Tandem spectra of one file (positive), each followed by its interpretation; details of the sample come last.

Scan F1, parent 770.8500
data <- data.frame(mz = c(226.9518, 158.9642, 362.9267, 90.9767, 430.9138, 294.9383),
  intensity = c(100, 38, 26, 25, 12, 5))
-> Unassigned. Retention time: 13.1 min.

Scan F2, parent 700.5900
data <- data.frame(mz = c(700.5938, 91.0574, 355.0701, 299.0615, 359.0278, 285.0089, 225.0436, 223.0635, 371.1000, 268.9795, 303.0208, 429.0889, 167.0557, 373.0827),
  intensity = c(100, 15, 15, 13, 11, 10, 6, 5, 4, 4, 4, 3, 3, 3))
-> Unknown. Retention time: 12.9 min.

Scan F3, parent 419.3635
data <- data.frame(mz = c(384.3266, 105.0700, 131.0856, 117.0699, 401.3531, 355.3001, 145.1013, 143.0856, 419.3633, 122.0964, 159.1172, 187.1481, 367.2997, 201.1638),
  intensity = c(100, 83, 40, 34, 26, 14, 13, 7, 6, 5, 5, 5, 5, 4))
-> C26H47N2O2+; most likely C26H46N2O2 as [M+H]+. No structure assigned. Retention time: 9.5 min.
Fragment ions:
105.0700 C8H9+
117.0699 C9H9+
122.0964 C8H12N+
131.0856 C10H11+
143.0856 C11H11+
145.1013 C11H13+
159.1172 C12H15+
187.1481 C14H19+
201.1638 C15H21+
355.3001 C25H39O+
384.3266 C26H42NO+
401.3531 C26H45N2O+
419.3633 precursor

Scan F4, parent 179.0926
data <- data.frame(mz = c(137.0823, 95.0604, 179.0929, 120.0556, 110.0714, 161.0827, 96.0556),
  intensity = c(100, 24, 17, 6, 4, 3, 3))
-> The ion is C8H11N4O+. Retention time: 11.7 min.
Fragment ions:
95.0604 C5H7N2+
120.0556 C6H6N3+
137.0823 C6H9N4+
179.0929 precursor

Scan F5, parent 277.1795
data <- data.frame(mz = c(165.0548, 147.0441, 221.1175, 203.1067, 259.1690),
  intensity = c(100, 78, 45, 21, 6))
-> The ion is C17H25O3+. Class: Cinnamic acids and derivatives. Retention time: 10.0 min.
Fragment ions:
147.0441 C9H7O2+
165.0548 C9H9O3+
203.1067 C13H15O2+
221.1175 C13H17O3+
259.1690 C17H23O2+

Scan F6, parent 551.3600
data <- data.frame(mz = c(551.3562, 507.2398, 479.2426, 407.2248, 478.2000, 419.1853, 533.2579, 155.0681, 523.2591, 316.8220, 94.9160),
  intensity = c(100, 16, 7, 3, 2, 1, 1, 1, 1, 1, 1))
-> Unknown. Retention time: 10.7 min.

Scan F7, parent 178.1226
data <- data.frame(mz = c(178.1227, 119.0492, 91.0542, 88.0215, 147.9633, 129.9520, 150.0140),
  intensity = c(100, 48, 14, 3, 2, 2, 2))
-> The ion is C11H16NO+. Retention time: 14.6 min.
Ranked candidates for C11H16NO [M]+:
trimethyl(phenacyl)azanium, C[N+](C)(C)CC(=O)c1ccccc1: 0.51
not listed: 0.49
Fragment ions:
91.0542 C7H7+
119.0492 C8H7O+
178.1227 precursor

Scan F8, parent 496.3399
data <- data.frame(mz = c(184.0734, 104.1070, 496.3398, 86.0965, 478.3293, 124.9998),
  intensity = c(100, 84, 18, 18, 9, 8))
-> LPC 16:0, C24H50NO7P, [M+H]+; lysophosphatidylcholine by its class-specific fragments. Branching and the place of the chain on the backbone are not determined. Retention time: 10.2 min.
Fragment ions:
86.0965 C5H12N+
104.1070 C5H14NO+
124.9998 C2H6O4P+
184.0734 C5H15NO4P+
478.3293 C24H49NO6P+
496.3398 precursor

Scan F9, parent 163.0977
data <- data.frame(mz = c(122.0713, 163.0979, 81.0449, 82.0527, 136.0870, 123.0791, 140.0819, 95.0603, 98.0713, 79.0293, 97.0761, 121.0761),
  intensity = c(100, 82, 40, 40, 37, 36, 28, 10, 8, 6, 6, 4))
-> The ion is C8H11N4+. Retention time: 11.8 min.
Fragment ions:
79.0293 C4H3N2+
81.0449 C4H5N2+
95.0603 C5H7N2+
97.0761 C5H9N2+
98.0713 C4H8N3+
122.0713 C6H8N3+
123.0791 C6H9N3+•
136.0870 C7H10N3+
163.0979 precursor

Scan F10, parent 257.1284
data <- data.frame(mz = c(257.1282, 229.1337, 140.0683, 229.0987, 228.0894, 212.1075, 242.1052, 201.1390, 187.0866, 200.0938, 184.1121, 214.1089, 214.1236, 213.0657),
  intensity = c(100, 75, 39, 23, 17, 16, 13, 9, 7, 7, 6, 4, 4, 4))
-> The ion is C15H17N2O2+. Retention time: 7.2 min.
Fragment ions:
184.1121 C13H14N+
187.0866 C11H11N2O+
201.1390 C13H17N2+
212.1075 C14H14NO+
213.0657 C12H9N2O2+
214.1236 C14H16NO+
228.0894 C13H12N2O2+•
229.1337 C14H17N2O+
242.1052 C14H14N2O2+•
257.1282 precursor

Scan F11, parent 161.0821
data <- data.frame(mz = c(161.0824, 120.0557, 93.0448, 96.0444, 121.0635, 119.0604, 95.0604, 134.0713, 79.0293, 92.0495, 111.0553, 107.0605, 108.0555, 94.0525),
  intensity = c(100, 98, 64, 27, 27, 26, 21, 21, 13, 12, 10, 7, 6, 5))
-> The ion is C8H9N4+. Retention time: 0.5 min.
Fragment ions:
79.0293 C4H3N2+
92.0495 C6H6N+
93.0448 C5H5N2+
95.0604 C5H7N2+
107.0605 C6H7N2+
108.0555 C5H6N3+
119.0604 C7H7N2+
120.0557 C6H6N3+
121.0635 C6H7N3+•
134.0713 C7H8N3+
161.0824 precursor

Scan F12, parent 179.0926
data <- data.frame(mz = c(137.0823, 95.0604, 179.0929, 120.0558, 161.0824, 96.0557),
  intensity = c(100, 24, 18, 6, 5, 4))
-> The ion is C8H11N4O+. Retention time: 12.3 min.
Fragment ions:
95.0604 C5H7N2+
120.0558 C6H6N3+
137.0823 C6H9N4+
161.0824 C8H9N4+
179.0929 precursor

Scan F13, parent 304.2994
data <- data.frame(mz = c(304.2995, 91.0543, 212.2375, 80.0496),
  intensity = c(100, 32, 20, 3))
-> The ion is C21H38N+. Class: Benzene and substituted derivatives. Retention time: 10.3 min.
Fragment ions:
80.0496 C5H6N+
91.0543 C7H7+
212.2375 C14H30N+
304.2995 precursor

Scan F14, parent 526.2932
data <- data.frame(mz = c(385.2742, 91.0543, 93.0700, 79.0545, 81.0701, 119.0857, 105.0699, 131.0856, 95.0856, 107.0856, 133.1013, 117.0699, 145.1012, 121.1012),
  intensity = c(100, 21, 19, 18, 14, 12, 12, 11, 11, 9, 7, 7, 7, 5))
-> [M+H]+ of LPE 22:6, C27H44NO7P (rule-based lipid annotation). Retention time: 9.9 min.
Fragment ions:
79.0545 C6H7+
81.0701 C6H9+
91.0543 C7H7+
93.0700 C7H9+
95.0856 C7H11+
105.0699 C8H9+
107.0856 C8H11+
117.0699 C9H9+
119.0857 C9H11+
121.1012 C9H13+
131.0856 C10H11+
133.1013 C10H13+
145.1012 C11H13+
385.2742 C25H37O3+

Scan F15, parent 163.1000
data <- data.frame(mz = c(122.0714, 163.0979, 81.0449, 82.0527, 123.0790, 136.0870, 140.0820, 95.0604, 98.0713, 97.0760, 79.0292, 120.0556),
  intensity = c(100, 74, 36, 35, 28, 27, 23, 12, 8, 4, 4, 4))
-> The ion is C8H11N4+. Retention time: 11.7 min.
Fragment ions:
79.0292 C4H3N2+
81.0449 C4H5N2+
95.0604 C5H7N2+
97.0760 C5H9N2+
98.0713 C4H8N3+
122.0714 C6H8N3+
123.0790 C6H9N3+•
136.0870 C7H10N3+
163.0979 precursor

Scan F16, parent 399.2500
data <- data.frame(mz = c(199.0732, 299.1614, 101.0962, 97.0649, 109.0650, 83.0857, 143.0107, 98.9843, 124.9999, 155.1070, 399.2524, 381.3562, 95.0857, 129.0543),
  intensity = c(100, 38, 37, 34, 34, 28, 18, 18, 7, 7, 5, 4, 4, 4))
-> C18H39O7P, [M+H]+: Tri(butoxyethyl)phosphate or an isomer (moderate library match). O(CCOCCCC)P(=O)(OCCOCCCC)OCCOCCCC. Belongs to Organic acids and derivatives > Organic phosphoric acids and derivatives. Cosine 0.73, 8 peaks. Retention time: 10.4 min.
Fragment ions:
83.0857 C6H11+
98.9843 H4O4P+
101.0962 C6H13O+
124.9999 C2H6O4P+
143.0107 C2H8O5P+
199.0732 C6H16O5P+
299.1614 C12H28O6P+
399.2524 precursor

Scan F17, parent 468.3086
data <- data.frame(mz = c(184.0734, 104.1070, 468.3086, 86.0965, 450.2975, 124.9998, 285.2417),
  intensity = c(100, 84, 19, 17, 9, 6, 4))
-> [M+H]+ of LPC 14:0, C22H46NO7P (rule-based lipid annotation). The spectrum gives chain length, not branching or attachment site. Retention time: 9.7 min.
Fragment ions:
86.0965 C5H12N+
104.1070 C5H14NO+
124.9998 C2H6O4P+
184.0734 C5H15NO4P+
450.2975 C22H45NO6P+
468.3086 precursor

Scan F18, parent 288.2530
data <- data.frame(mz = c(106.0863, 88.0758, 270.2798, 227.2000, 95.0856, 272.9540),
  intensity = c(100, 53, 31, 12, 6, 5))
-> Lauryl diethanolamide, CCCCCCCCCCCC(=O)N(CCO)CCO or a close isomer (C16H33NO3, [M+H]+). Class: Fatty Acyls. Retention time: 9.7 min.
Ranked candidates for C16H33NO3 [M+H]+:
Lauryl diethanolamide, CCCCCCCCCCCC(=O)N(CCO)CCO: 0.16
not listed: 0.84
Fragment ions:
88.0758 C4H10NO+
95.0856 C7H11+
106.0863 C4H12NO2+
227.2000 C14H27O2+

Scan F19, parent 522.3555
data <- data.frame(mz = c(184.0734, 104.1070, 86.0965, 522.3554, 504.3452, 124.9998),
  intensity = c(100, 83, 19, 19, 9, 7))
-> Lipid: LPC 18:1 (C26H52NO7P, [M+H]+). Double-bond position and branching are not determined. Retention time: 10.3 min.
Fragment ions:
86.0965 C5H12N+
104.1070 C5H14NO+
124.9998 C2H6O4P+
184.0734 C5H15NO4P+
504.3452 C26H51NO6P+
522.3554 precursor

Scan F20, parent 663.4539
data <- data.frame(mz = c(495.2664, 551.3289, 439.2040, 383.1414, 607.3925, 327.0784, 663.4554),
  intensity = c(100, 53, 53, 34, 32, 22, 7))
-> Neutral formula C42H63O4P ([M+H]+); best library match Tris(2,4-di-tert-butylphenyl)phosphate, SMILES CC(C)(C)c1ccc(OP(=O)(Oc2ccc(C(C)(C)C)cc2C(C)(C)C)Oc2ccc(C(C)(C)C)cc2C(C)(C)C)c(C(C)(C)C)c1. No standard was run, so an isomer is possible. Belongs to Organic phosphoric acids and derivatives. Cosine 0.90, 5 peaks. Retention time: 11.3 min.
Fragment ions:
383.1414 C22H24O4P+
439.2040 C26H32O4P+
495.2664 C30H40O4P+
551.3289 C34H48O4P+
607.3925 C38H56O4P+
663.4554 precursor

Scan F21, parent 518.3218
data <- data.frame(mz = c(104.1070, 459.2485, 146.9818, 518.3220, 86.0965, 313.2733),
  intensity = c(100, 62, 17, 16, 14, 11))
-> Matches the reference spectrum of LPC 16:0: C24H50NO7P, ion [M+Na]+. Branching and the place of the chain on the backbone are not determined. Belongs to lysophosphatidylcholine. Retention time: 10.2 min.
Fragment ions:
86.0965 C5H12N+
104.1070 C5H14NO+
146.9818 C2H5NaO4P+
313.2733 C19H37O3+
459.2485 C21H41NaO7P+
518.3220 precursor

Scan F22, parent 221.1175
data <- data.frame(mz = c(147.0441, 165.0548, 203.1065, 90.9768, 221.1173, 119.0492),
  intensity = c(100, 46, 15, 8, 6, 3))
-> The ion is C13H17O3+. Retention time: 10.0 min.
Fragment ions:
147.0441 C9H7O2+
165.0548 C9H9O3+
203.1065 C13H15O2+
221.1173 precursor

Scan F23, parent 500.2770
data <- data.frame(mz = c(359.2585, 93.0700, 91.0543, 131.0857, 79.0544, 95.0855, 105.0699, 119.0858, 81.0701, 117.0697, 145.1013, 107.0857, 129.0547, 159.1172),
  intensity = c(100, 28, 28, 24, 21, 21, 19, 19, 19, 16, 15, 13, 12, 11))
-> Level 3: LPE 20:5 | C25H42NO7P | [M+H]+. Double-bond position and branching are not determined. Retention time: 9.6 min.
Fragment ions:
79.0544 C6H7+
81.0701 C6H9+
91.0543 C7H7+
93.0700 C7H9+
95.0855 C7H11+
105.0699 C8H9+
107.0857 C8H11+
117.0697 C9H9+
119.0858 C9H11+
129.0547 C6H9O3+
131.0857 C10H11+
145.1013 C11H13+
159.1172 C12H15+
359.2585 C23H35O3+

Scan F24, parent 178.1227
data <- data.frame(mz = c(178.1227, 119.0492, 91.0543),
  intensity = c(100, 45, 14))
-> The ion is C11H16NO+. Retention time: 0.7 min.
Ranked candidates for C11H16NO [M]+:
trimethyl(phenacyl)azanium, C[N+](C)(C)CC(=O)c1ccccc1: 0.15
(2-formylphenyl)methyl-trimethylazanium, C[N+](C)(C)Cc1ccccc1C=O: 0.05
not listed: 0.80
Fragment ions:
91.0543 C7H7+
119.0492 C8H7O+
178.1227 precursor

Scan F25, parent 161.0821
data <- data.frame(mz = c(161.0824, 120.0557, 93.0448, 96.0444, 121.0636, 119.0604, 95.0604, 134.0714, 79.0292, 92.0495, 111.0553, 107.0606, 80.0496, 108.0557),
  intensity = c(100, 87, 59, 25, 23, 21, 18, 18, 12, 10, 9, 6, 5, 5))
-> The ion is C8H9N4+. Retention time: 0.1 min.
Fragment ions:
79.0292 C4H3N2+
80.0496 C5H6N+
92.0495 C6H6N+
93.0448 C5H5N2+
95.0604 C5H7N2+
107.0606 C6H7N2+
108.0557 C5H6N3+
119.0604 C7H7N2+
120.0557 C6H6N3+
121.0636 C6H7N3+•
134.0714 C7H8N3+
161.0824 precursor

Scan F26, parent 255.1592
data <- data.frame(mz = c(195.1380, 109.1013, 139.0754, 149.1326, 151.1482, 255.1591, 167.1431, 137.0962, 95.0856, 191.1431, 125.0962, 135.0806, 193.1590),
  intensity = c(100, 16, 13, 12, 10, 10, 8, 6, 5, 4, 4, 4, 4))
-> The ion is C14H23O4+. Retention time: 8.4 min.
Fragment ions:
95.0856 C7H11+
109.1013 C8H13+
125.0962 C8H13O+
137.0962 C9H13O+
139.0754 C8H11O2+
149.1326 C11H17+
151.1482 C11H19+
167.1431 C11H19O+
191.1431 C13H19O+
195.1380 C12H19O2+
255.1591 precursor

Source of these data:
Source given for the study: environmental samples
Acquired on: Q Exactive
Study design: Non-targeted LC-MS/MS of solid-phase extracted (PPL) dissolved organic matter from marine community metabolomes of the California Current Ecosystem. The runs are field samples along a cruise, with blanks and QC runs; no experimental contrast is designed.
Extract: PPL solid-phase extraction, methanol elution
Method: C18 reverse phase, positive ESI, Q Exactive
Material: seawater dissolved organic matter
Project: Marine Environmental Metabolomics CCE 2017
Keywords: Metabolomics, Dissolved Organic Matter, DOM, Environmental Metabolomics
